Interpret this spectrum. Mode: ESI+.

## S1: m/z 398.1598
222.076	100.0 "C11H12NO4+"
398.160	25.4 "precursor"
337.107	14.0 "C20H17O5+ (C2H7NO lost)"
223.080	4.2
311.201	3.0
293.190	2.9
380.149	2.2
300.086	2.2
283.060	2.1
178.050	2.0
177.091	2.0
Interpretation: Ion C22H24NO6+, likely [M+H]+ of C22H23NO6; structure open. tR 2314 s.

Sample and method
Sample origin: Aspergillus nidulans
Instrument: Q Exactive
Preparation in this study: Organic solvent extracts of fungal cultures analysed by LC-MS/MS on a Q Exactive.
Extract: organic solvent extract
Genotype: wild type
Strain: FGSC A4
Project: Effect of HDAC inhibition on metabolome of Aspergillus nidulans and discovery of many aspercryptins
